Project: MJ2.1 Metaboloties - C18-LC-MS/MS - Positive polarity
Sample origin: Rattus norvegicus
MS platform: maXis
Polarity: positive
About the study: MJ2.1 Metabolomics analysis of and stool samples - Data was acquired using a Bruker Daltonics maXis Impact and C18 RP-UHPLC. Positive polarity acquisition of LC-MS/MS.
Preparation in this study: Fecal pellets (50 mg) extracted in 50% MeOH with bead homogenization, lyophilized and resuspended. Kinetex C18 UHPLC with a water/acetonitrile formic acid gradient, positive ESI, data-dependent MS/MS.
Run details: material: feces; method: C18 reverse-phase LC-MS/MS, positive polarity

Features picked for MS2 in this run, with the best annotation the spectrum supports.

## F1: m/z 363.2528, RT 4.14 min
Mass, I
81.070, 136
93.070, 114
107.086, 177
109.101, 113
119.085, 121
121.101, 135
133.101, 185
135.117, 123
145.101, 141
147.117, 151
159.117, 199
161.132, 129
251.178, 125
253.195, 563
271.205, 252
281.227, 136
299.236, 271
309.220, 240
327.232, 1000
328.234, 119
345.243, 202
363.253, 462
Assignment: Ion C22H35O4+, likely [M+H]+ of C22H34O4; structure open. Class: Steroids and steroid derivatives.
Fragment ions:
363.253 precursor
345.243 C22H33O3+ (loss of H2O)
327.232 C22H31O2+ (loss of 2 H2O)
309.220 C22H29O+ (loss of 3 H2O)
299.236 C21H31O+ (loss of CH2O2 + H2O)
281.227 C21H29+ (loss of CH6O4)
271.205 C19H27O+ (loss of C3H8O3)
253.195 C19H25+
161.132 C12H17+
159.117 C12H15+
147.117 C11H15+
145.101 C11H13+
135.117 C10H15+
133.101 C10H13+
121.101 C9H13+
119.085 C9H11+
109.101 C8H13+
107.086 C8H11+
93.070 C7H9+
81.070 C6H9+
Candidates, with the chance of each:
Dinorhyocholic acid, CC(C(=O)O)C1CCC2C3C(O)C(O)C4CC(O)CCC4(C)C3CCC12C as [M+H-H2O]+, p=12%
CC1C(=O)OC2CC3C4CCC5CC(O)C(O)CC5(C)C4CCC3(C)C21 as [M+H]+, p=9%
CC(C(=O)O)C1CCC2C3CCC4CC(O)CCC4(C)C3C(=O)CC12C as [M+H]+, p=8%
Dinoravicholic acid, CC(C(=O)O)C1C(O)CC2C3C(O)CC4CC(O)CCC4(C)C3CCC21C as [M+H-H2O]+, p=7%
something else, p=64%

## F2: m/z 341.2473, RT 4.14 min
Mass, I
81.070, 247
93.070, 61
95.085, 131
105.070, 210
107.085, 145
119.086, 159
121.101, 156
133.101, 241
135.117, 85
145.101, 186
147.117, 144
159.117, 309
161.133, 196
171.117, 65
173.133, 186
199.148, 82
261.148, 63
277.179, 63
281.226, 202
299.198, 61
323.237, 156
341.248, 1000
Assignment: Ion formula C23H33O2+; adduct and structure open. Class: Steroids and steroid derivatives.
Fragment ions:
341.248 precursor
323.237 C23H31O+ (loss of H2O)
281.226 C21H29+ (loss of C2H4O2)
199.148 C15H19+
173.133 C13H17+
171.117 C13H15+
161.133 C12H17+
159.117 C12H15+
147.117 C11H15+
145.101 C11H13+
135.117 C10H15+
133.101 C10H13+
121.101 C9H13+
119.086 C9H11+
107.085 C8H11+
105.070 C8H9+
95.085 C7H11+
93.070 C7H9+
81.070 C6H9+

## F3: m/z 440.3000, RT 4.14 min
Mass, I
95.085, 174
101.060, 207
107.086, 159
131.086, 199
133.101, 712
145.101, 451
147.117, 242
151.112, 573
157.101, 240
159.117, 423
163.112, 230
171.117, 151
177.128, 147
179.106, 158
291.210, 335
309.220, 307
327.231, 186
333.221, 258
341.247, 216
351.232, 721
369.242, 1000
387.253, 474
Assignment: Ion C24H42NO6+, likely [M+NH4]+ of C24H38O6; structure open.
Fragment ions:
387.253 C24H35O4+ (loss of 2 H2O + NH3)
369.242 C24H33O3+ (loss of H9NO3)
351.232 C24H31O2+ (loss of H11NO4)
341.247 C23H33O2+ (loss of CH9NO4)
327.231 C22H31O2+
309.220 C22H29O+
291.210 C22H27+
179.106 C11H15O2+
177.128 C12H17O+
171.117 C13H15+
163.112 C11H15O+
159.117 C12H15+
157.101 C12H13+
151.112 C10H15O+
147.117 C11H15+
145.101 C11H13+
133.101 C10H13+
131.086 C10H11+
107.086 C8H11+
101.060 C5H9O2+
95.085 C7H11+

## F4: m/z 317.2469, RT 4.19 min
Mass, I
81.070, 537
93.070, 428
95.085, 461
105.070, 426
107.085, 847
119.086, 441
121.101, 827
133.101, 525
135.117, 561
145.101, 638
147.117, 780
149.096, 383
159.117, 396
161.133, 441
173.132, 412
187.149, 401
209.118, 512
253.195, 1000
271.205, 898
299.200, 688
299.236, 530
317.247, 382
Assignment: Ion formula C21H33O2+; adduct and structure open.
Fragment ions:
317.247 precursor
299.236 C21H31O+ (loss of H2O)
271.205 C19H27O+ (loss of C2H6O)
253.195 C19H25+ (loss of C2H8O2)
187.149 C14H19+
173.132 C13H17+
161.133 C12H17+
159.117 C12H15+
149.096 C10H13O+
147.117 C11H15+
145.101 C11H13+
135.117 C10H15+
133.101 C10H13+
121.101 C9H13+
119.086 C9H11+
107.085 C8H11+
105.070 C8H9+
95.085 C7H11+
93.070 C7H9+
81.070 C6H9+

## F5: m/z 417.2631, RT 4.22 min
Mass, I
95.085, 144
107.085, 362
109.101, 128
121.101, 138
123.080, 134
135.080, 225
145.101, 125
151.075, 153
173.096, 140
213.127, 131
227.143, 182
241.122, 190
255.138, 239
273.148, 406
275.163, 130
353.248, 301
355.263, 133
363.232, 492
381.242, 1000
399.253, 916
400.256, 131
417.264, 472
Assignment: Ion formula C25H37O5+; adduct and structure open.
Fragment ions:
417.264 precursor
399.253 C25H35O4+ (loss of H2O)
381.242 C25H33O3+ (loss of 2 H2O)
363.232 C25H31O2+ (loss of 3 H2O)
355.263 C24H35O2+ (loss of CH2O3)
353.248 C24H33O2+ (loss of CH2O2 + H2O)
273.148 C17H21O3+
255.138 C17H19O2+
241.122 C16H17O2+
227.143 C16H19O+
213.127 C15H17O+
173.096 C12H13O+
151.075 C9H11O2+
145.101 C11H13+
135.080 C9H11O+
123.080 C8H11O+
121.101 C9H13+
109.101 C8H13+
107.085 C8H11+
95.085 C7H11+

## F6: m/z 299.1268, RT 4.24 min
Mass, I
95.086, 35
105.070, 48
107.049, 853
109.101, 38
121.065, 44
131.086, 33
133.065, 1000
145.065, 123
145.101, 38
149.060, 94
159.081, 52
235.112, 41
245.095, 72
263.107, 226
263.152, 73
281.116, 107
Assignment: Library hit: Enterolactone; C18H18O4; [M+H]+; c1(O)cccc(CC2C(=O)OCC2Cc2cccc(O)c2)c1.
Fragment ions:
281.116 C18H17O3+ (loss of H2O)
263.107 C18H15O2+ (loss of 2 H2O)
245.095 C18H13O+ (loss of 3 H2O)
235.112 C17H15O+ (loss of CH2O2 + H2O)
159.081 C11H11O+
149.060 C9H9O2+
145.065 C10H9O+
133.065 C9H9O+
121.065 C8H9O+
107.049 C7H7O+ from *Cc1cccc(O)c1
105.070 C8H9+

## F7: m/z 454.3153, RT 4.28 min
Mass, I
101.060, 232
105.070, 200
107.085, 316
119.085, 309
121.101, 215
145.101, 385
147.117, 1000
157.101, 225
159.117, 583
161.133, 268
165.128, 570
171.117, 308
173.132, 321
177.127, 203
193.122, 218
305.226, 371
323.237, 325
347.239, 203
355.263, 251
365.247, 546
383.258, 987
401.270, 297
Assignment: Ion C25H44NO6+, likely [M+NH4]+ of C25H40O6; structure open.
Fragment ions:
401.270 C25H37O4+ (loss of 2 H2O + NH3)
383.258 C25H35O3+ (loss of H9NO3)
365.247 C25H33O2+ (loss of H11NO4)
355.263 C24H35O2+ (loss of CH9NO4)
323.237 C23H31O+
305.226 C23H29+
193.122 C12H17O2+
177.127 C12H17O+
173.132 C13H17+
171.117 C13H15+
165.128 C11H17O+
161.133 C12H17+
159.117 C12H15+
157.101 C12H13+
147.117 C11H15+
145.101 C11H13+
121.101 C9H13+
119.085 C9H11+
107.085 C8H11+
105.070 C8H9+
101.060 C5H9O2+

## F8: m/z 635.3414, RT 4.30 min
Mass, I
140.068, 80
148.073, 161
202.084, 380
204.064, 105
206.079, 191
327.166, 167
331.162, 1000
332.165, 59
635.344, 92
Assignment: No annotation.

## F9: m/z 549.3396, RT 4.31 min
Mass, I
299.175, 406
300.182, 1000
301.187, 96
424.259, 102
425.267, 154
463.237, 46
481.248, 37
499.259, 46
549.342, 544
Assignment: Unassigned.

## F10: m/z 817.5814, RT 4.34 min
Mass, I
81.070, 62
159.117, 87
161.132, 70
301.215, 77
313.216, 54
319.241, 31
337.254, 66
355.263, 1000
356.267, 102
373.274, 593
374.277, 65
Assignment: Ion formula C48H81O10+; adduct and structure open.
Fragment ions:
373.274 C24H37O3+
355.263 C24H35O2+
337.254 C24H33O+
313.216 C21H29O2+
161.132 C12H17+
159.117 C12H15+
81.070 C6H9+
Candidates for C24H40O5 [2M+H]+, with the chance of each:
Muricholic acid, CC(CCC(=O)O)C1CCC2C3C(O)C(O)C4CC(O)CCC4(C)C3CCC12C, p=30%
something else, p=70%

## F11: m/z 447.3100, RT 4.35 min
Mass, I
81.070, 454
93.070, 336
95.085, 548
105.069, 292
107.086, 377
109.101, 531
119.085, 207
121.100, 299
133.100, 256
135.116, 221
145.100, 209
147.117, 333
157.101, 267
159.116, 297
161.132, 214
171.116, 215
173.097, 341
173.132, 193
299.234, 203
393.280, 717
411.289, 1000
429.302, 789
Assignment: Ion formula C27H43O5+; adduct and structure open.
Fragment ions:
411.289 C27H39O3+ (loss of 2 H2O)
393.280 C27H37O2+ (loss of 3 H2O)
173.132 C13H17+
173.097 C12H13O+
161.132 C12H17+
159.116 C12H15+
157.101 C12H13+
147.117 C11H15+
145.100 C11H13+
135.116 C10H15+
133.100 C10H13+
121.100 C9H13+
119.085 C9H11+
109.101 C8H13+
107.086 C8H11+
105.069 C8H9+
95.085 C7H11+
93.070 C7H9+
81.070 C6H9+

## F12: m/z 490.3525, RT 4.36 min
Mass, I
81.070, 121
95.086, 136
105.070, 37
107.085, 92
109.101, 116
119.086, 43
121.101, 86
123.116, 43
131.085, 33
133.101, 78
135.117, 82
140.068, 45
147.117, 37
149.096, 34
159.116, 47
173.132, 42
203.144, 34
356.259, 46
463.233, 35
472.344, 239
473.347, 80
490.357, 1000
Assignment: No confident match or formula.

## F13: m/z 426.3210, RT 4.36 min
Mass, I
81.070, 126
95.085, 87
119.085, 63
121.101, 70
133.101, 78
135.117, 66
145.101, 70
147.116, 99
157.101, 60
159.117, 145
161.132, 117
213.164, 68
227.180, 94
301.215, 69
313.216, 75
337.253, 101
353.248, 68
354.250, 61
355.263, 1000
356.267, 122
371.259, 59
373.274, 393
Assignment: Level 3: C24H40O5 | [M+NH4]+ | cholic acid or isomer | CC(CCC(=O)O)C1CCC2C3C(O)CC4CC(O)CCC4(C)C3CC(O)C12C.
Fragment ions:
373.274 C24H37O3+ (loss of 2 H2O + NH3)
355.263 C24H35O2+ (loss of H9NO3)
337.253 C24H33O+ (loss of H11NO4)
313.216 C21H29O2+
227.180 C17H23+
213.164 C16H21+
161.132 C12H17+
159.117 C12H15+
147.116 C11H15+
145.101 C11H13+
135.117 C10H15+
133.101 C10H13+
121.101 C9H13+
119.085 C9H11+
95.085 C7H11+
81.070 C6H9+

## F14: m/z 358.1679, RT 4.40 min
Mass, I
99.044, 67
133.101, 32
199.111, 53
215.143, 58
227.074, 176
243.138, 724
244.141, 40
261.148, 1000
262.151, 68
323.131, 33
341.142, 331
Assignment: Ion formula C17H28NO5S+; adduct and structure open.
Fragment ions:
341.142 C17H25O5S+ (loss of NH3)
261.148 C16H21O3+ (loss of CH7NO2S)
243.138 C16H19O2+
227.074 C11H15O3S+
215.143 C15H19O+
199.111 C14H15O+
99.044 C5H7O2+

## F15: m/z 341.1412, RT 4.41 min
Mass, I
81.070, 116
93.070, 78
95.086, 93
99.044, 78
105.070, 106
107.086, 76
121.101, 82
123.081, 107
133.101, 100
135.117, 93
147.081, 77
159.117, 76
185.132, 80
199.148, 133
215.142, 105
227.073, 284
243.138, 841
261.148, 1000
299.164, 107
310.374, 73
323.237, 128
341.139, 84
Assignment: Ion formula C17H25O5S+; adduct and structure open. This ion alone may not settle the call.
Fragment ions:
341.139 precursor
261.148 C16H21O3+ (loss of CH4O2S)
243.138 C16H19O2+ (loss of CH6O3S)
227.073 C11H15O3S+
199.148 C15H19+
185.132 C14H17+
159.117 C12H15+
147.081 C10H11O+
135.117 C10H15+
133.101 C10H13+
123.081 C8H11O+
121.101 C9H13+
107.086 C8H11+
105.070 C8H9+
99.044 C5H7O2+
95.086 C7H11+
93.070 C7H9+
81.070 C6H9+

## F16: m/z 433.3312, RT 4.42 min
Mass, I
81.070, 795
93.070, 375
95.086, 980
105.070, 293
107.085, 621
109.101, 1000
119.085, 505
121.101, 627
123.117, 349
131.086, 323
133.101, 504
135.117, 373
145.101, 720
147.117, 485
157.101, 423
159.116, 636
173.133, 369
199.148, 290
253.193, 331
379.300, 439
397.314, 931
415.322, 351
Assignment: Ion formula C27H45O4+; adduct and structure open. Class: Steroids and steroid derivatives.
Fragment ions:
415.322 C27H43O3+ (loss of H2O)
379.300 C27H39O+ (loss of 3 H2O)
199.148 C15H19+
173.133 C13H17+
159.116 C12H15+
157.101 C12H13+
147.117 C11H15+
145.101 C11H13+
135.117 C10H15+
133.101 C10H13+
131.086 C10H11+
123.117 C9H15+
121.101 C9H13+
119.085 C9H11+
109.101 C8H13+
107.085 C8H11+
105.070 C8H9+
95.086 C7H11+
93.070 C7H9+
81.070 C6H9+

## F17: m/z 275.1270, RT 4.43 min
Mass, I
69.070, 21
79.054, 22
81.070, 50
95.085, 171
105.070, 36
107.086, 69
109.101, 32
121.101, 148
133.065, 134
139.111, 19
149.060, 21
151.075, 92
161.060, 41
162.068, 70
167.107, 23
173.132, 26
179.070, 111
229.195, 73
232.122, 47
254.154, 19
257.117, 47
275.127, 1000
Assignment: Ion formula C16H19O4+; adduct and structure open.
Fragment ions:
275.127 precursor
257.117 C16H17O3+ (loss of H2O)
179.070 C10H11O3+ (loss of C6H8O)
173.132 C13H17+
167.107 C10H15O2+
162.068 C10H10O2+•
161.060 C10H9O2+
151.075 C9H11O2+
149.060 C9H9O2+
139.111 C9H15O+
133.065 C9H9O+
121.101 C9H13+
109.101 C8H13+
107.086 C8H11+
105.070 C8H9+
95.085 C7H11+
81.070 C6H9+
79.054 C6H7+
69.070 C5H9+

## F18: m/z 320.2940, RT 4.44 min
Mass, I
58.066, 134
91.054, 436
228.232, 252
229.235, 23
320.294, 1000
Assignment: Ion C21H38NO+, likely [M]+ of C21H38NO; structure open.
Fragment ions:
320.294 precursor
228.232 C14H30NO+ (loss of C7H8)
91.054 C7H7+
58.066 C3H8N+
Candidates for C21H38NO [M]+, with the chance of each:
benzyl-(12-hydroxydodecyl)-dimethylazanium, C[N+](C)(CCCCCCCCCCCCO)Cc1ccccc1, p=48%
benzyl-(2-hydroxydodecyl)-dimethylazanium, CCCCCCCCCCC(O)C[N+](C)(C)Cc1ccccc1, p=12%
benzyl-(11-hydroxydodecyl)-dimethylazanium, CC(O)CCCCCCCCCC[N+](C)(C)Cc1ccccc1, p=10%
something else, p=30%

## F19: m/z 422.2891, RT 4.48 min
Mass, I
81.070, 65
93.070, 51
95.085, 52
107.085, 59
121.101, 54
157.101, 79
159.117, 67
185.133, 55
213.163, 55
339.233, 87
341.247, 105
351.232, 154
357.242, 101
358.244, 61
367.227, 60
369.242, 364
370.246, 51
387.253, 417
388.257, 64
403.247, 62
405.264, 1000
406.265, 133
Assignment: Ion C24H40NO5+, likely [M+NH4]+ of C24H36O5; structure open.
Fragment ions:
405.264 C24H37O5+ (loss of NH3)
387.253 C24H35O4+ (loss of H2O + NH3)
369.242 C24H33O3+ (loss of 2 H2O + NH3)
357.242 C23H33O3+ (loss of CH7NO2)
351.232 C24H31O2+ (loss of H9NO3)
341.247 C23H33O2+ (loss of CH7NO3)
339.233 C23H31O2+ (loss of CH9NO3)
213.163 C16H21+
185.133 C14H17+
159.117 C12H15+
157.101 C12H13+
121.101 C9H13+
107.085 C8H11+
95.085 C7H11+
93.070 C7H9+
81.070 C6H9+

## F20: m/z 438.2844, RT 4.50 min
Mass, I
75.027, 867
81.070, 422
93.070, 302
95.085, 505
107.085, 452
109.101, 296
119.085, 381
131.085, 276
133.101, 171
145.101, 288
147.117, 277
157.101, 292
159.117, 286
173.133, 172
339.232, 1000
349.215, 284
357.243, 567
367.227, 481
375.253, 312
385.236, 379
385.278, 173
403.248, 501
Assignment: Ion C24H40NO6+, likely [M+NH4]+ of C24H36O6; structure open.
Fragment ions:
403.248 C24H35O5+ (loss of H2O + NH3)
385.236 C24H33O4+ (loss of 2 H2O + NH3)
375.253 C23H35O4+ (loss of CH5NO2)
367.227 C24H31O3+ (loss of H9NO3)
357.243 C23H33O3+ (loss of CH7NO3)
349.215 C24H29O2+ (loss of H11NO4)
339.232 C23H31O2+ (loss of CH9NO4)
173.133 C13H17+
159.117 C12H15+
157.101 C12H13+
147.117 C11H15+
145.101 C11H13+
133.101 C10H13+
131.085 C10H11+
119.085 C9H11+
109.101 C8H13+
107.085 C8H11+
95.085 C7H11+
93.070 C7H9+
81.070 C6H9+
